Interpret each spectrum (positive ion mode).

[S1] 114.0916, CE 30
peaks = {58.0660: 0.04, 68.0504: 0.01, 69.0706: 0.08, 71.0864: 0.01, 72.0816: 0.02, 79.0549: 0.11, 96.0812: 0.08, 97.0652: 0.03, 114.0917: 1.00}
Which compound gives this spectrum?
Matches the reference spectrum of Caprolactam. Formula C6H11NO, ion [M+H]+, structure O=C1CCCCCN1. The isomer Cyclohexanone oxime (ON=C1CCCCC1) fits about as well. tR 666 s.
Peak formulas, by exact mass: 68.0504 C4H6N+; 69.0706 C5H9+; 71.0864 C5H11+; 72.0816 C4H10N+; 79.0549 C6H7+; 96.0812 C6H10N+; 97.0652 C6H9O+; 114.0917 C6H12NO+ precursor

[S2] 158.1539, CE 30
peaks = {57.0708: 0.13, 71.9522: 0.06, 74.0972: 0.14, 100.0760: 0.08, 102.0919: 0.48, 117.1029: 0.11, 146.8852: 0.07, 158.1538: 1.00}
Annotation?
Likely formula C9H19NO ([M+H]+, ion C9H20NO+). tR 667 s.
Candidates for C9H19NO [M+H]+, with the chance of each: isovaleryl diethylamide, CCN(CC)C(=O)CC(C)C: 8%; N,N-diethylpentanamide, CCCCC(=O)N(CC)CC: 4%; N-(2-methylpropyl)pentanamide, CCCCC(=O)NCC(C)C: 3%; other: 85%
Peak formulas, by exact mass: 57.0708 C4H9+; 74.0972 C4H12N+; 100.0760 C5H10NO+; 102.0919 C5H12NO+; 158.1538 C9H20NO+ precursor

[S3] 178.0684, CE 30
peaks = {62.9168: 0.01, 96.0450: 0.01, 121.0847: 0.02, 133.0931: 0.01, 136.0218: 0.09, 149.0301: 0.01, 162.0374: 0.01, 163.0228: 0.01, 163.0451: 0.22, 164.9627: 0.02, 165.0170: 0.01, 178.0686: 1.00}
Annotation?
Likely formula C10H11NS ([M+H]+, ion C10H12NS+). tR 673 s.
Candidates for C10H11NS [M+H]+, with the chance of each: 2-propan-2-yl-1,3-benzothiazole, CC(C)c1nc2ccccc2s1: 7%; 2-propan-2-ylthieno[2,3-b]pyridine, CC(C)c1cc2cccnc2s1: 4%; other: 89%
Peak formulas, by exact mass: 136.0218 C7H6NS+; 162.0374 C9H8NS+; 163.0451 C9H9NS+•; 178.0686 C10H12NS+ precursor

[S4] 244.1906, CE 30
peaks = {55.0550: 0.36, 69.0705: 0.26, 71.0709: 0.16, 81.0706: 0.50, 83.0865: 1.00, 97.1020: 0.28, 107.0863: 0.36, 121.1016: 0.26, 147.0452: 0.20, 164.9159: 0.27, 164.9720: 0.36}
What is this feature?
Composition C13H26NO3+; not identified further. tR 663 s.
Peak formulas, by exact mass: 55.0550 C4H7+; 69.0705 C5H9+; 81.0706 C6H9+; 83.0865 C6H11+; 97.1020 C7H13+; 107.0863 C8H11+; 121.1016 C9H13+

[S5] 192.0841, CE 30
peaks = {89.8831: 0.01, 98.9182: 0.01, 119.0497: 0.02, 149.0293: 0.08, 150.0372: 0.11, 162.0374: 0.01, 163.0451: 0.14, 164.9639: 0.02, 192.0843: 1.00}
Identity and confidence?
Composition C11H14NS+; not identified further. tR 669 s.
Peak formulas, by exact mass: 149.0293 C8H7NS+•; 150.0372 C8H8NS+; 162.0374 C9H8NS+; 163.0451 C9H9NS+•; 192.0843 C11H14NS+ precursor

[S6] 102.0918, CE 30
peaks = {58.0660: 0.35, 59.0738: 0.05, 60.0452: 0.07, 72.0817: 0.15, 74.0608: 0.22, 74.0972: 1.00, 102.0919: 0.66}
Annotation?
Composition C5H12NO+; not identified further. tR 667 s.
Peak formulas, by exact mass: 58.0660 C3H8N+; 60.0452 C2H6NO+; 72.0817 C4H10N+; 74.0608 C3H8NO+; 74.0972 C4H12N+; 102.0919 C5H12NO+ precursor

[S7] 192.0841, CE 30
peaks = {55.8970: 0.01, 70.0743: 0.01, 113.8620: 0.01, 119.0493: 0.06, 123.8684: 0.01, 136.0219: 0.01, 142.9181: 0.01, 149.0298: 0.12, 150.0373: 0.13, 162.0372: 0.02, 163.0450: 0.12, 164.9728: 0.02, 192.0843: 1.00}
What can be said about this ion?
Composition C11H14NS+; not identified further. tR 662 s.
Peak formulas, by exact mass: 136.0219 C7H6NS+; 149.0298 C8H7NS+•; 150.0373 C8H8NS+; 162.0372 C9H8NS+; 163.0450 C9H9NS+•; 192.0843 C11H14NS+ precursor

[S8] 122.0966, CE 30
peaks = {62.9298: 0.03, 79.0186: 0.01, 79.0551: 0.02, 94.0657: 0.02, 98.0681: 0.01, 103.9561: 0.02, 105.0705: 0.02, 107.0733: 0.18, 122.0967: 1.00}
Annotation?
Likely formula C8H11N ([M+H]+, ion C8H12N+). tR 667 s.
Candidates for C8H11N [M+H]+, with the chance of each: 2,5-Xylidine, Cc1ccc(C)c(N)c1: 29%; 2,4-Dimethylaniline, Cc1ccc(N)c(C)c1: 10%; 3,4-Dimethylaniline, Cc1ccc(N)cc1C: 10%; other: 51%
Peak formulas, by exact mass: 79.0551 C6H7+; 94.0657 C6H8N+; 105.0705 C8H9+; 107.0733 C7H9N+•; 122.0967 C8H12N+ precursor

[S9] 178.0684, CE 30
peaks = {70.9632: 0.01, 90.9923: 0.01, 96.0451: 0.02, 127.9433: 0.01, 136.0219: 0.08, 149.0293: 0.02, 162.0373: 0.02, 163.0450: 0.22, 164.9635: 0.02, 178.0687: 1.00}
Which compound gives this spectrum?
Likely formula C10H11NS ([M+H]+, ion C10H12NS+). tR 666 s.
Candidates for C10H11NS [M+H]+, with the chance of each: 2-propan-2-yl-1,3-benzothiazole, CC(C)c1nc2ccccc2s1: 7%; 2-propan-2-ylthieno[2,3-b]pyridine, CC(C)c1cc2cccnc2s1: 4%; other: 89%
Peak formulas, by exact mass: 136.0219 C7H6NS+; 162.0373 C9H8NS+; 163.0450 C9H9NS+•; 178.0687 C10H12NS+ precursor

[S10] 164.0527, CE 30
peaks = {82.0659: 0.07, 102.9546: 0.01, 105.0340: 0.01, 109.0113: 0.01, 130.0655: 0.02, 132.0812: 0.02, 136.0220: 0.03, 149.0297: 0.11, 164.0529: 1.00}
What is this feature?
Likely formula C9H9NS ([M+H]+, ion C9H10NS+). tR 665 s.
Candidates for C9H9NS [M+H]+, with the chance of each: 2-ethyl-1,3-benzothiazole, CCc1nc2ccccc2s1: 21%; other: 79%
Peak formulas, by exact mass: 82.0659 C5H8N+; 109.0113 C6H5S+; 130.0655 C9H8N+; 132.0812 C9H10N+; 136.0220 C7H6NS+; 149.0297 C8H7NS+•; 164.0529 C9H10NS+ precursor

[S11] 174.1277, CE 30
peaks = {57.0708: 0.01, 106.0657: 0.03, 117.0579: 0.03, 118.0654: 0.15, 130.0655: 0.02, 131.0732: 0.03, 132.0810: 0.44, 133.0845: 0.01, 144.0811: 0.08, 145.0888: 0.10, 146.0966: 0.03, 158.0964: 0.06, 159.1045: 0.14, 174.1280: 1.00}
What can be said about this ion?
2,2,4-Trimethyl-1,2-dihydroquinoline, C12H15N, [M+H]+, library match (level 2). SMILES CC1=CC(C)(C)Nc2ccccc21. tR 663 s.
Peak formulas, by exact mass: 118.0654 C8H8N+; 132.0810 C9H10N+; 144.0811 C10H10N+; 145.0888 C10H11N+•; 158.0964 C11H12N+; 159.1045 C11H13N+•; 174.1280 C12H16N+ precursor

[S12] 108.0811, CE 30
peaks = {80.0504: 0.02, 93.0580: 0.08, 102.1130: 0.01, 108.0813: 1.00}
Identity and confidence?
Composition C7H10N+; not identified further. tR 668 s.
Candidates for C7H9N [M+H]+, with the chance of each: 3-ethylpyridine, CCc1cccnc1: 37%; 4-Methylaniline, Cc1ccc(N)cc1: 10%; N-Methylaniline, CNc1ccccc1: 8%; other: 45%
Peak formulas, by exact mass: 80.0504 C5H6N+; 93.0580 C6H7N+•; 108.0813 C7H10N+ precursor

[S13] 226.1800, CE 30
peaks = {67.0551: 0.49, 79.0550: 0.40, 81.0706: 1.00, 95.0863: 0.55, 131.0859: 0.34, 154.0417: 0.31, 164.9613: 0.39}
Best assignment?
Composition C13H24NO2+; not identified further. tR 670 s.
Peak formulas, by exact mass: 67.0551 C5H7+; 79.0550 C6H7+; 81.0706 C6H9+; 95.0863 C7H11+; 131.0859 C10H11+

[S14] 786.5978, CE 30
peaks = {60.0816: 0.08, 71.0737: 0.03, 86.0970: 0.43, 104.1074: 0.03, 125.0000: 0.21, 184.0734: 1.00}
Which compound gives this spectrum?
Fragments are those of a phosphatidylcholine. Mass fits PC 36:2, C44H84NO8P, as [M+H]+. tR 668 s.
Peak formulas, by exact mass: 60.0816 C3H10N+; 86.0970 C5H12N+; 125.0000 C2H6O4P+; 184.0734 C5H15NO4P+

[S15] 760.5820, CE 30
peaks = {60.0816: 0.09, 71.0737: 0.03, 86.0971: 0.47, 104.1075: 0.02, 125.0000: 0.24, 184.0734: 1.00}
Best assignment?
[M+H]+ of PC 34:1, C42H82NO8P (rule-based lipid annotation). tR 668 s.
Peak formulas, by exact mass: 60.0816 C3H10N+; 86.0971 C5H12N+; 125.0000 C2H6O4P+; 184.0734 C5H15NO4P+

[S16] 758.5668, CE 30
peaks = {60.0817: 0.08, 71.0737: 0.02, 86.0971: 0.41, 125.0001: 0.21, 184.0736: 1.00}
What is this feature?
Level 3: PC 34:2 | C42H80NO8P | [M+H]+. tR 671 s.
Peak formulas, by exact mass: 60.0817 C3H10N+; 86.0971 C5H12N+; 125.0001 C2H6O4P+; 184.0736 C5H15NO4P+

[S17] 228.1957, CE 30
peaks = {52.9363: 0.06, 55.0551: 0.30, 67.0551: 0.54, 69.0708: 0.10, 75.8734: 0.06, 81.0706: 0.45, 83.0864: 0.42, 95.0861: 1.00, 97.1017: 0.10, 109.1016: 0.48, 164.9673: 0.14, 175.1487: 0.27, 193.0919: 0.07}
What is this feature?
Composition C13H26NO2+; not identified further. tR 666 s.
Peak formulas, by exact mass: 55.0551 C4H7+; 67.0551 C5H7+; 69.0708 C5H9+; 81.0706 C6H9+; 83.0864 C6H11+; 95.0861 C7H11+; 97.1017 C7H13+; 109.1016 C8H13+; 175.1487 C13H19+

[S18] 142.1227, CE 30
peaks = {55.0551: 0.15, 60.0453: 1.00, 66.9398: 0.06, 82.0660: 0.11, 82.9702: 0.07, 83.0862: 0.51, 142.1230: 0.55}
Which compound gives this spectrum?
Composition C8H16NO+; not identified further. tR 669 s.
Peak formulas, by exact mass: 55.0551 C4H7+; 60.0453 C2H6NO+; 82.0660 C5H8N+; 83.0862 C6H11+; 142.1230 C8H16NO+ precursor

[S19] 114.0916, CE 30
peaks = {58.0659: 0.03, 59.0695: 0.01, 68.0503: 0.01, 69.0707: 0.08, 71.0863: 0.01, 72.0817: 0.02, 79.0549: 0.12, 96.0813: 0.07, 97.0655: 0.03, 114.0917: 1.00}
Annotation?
Putatively Caprolactam (C6H11NO, [M+H]+): O=C1CCCCCN1 The isomer Cyclohexanone oxime (ON=C1CCCCC1) fits about as well. tR 673 s.
Peak formulas, by exact mass: 68.0503 C4H6N+; 69.0707 C5H9+; 71.0863 C5H11+; 72.0817 C4H10N+; 79.0549 C6H7+; 96.0813 C6H10N+; 97.0655 C6H9O+; 114.0917 C6H12NO+ precursor

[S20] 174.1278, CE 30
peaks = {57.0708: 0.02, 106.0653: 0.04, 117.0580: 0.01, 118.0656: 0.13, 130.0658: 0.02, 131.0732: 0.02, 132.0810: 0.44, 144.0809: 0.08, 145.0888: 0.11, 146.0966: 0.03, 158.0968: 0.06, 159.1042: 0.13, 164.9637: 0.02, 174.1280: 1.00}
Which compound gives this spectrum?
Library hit: 2,2,4-Trimethyl-1,2-dihydroquinoline; C12H15N; [M+H]+; CC1=CC(C)(C)Nc2ccccc21. tR 670 s.
Peak formulas, by exact mass: 118.0656 C8H8N+; 132.0810 C9H10N+; 144.0809 C10H10N+; 145.0888 C10H11N+•; 158.0968 C11H12N+; 159.1042 C11H13N+•; 174.1280 C12H16N+ precursor

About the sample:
Acquired on: Thermo Q Exactive Orbitrap
Run type: pooled QC
Method: positive mode, reversed phase
Sample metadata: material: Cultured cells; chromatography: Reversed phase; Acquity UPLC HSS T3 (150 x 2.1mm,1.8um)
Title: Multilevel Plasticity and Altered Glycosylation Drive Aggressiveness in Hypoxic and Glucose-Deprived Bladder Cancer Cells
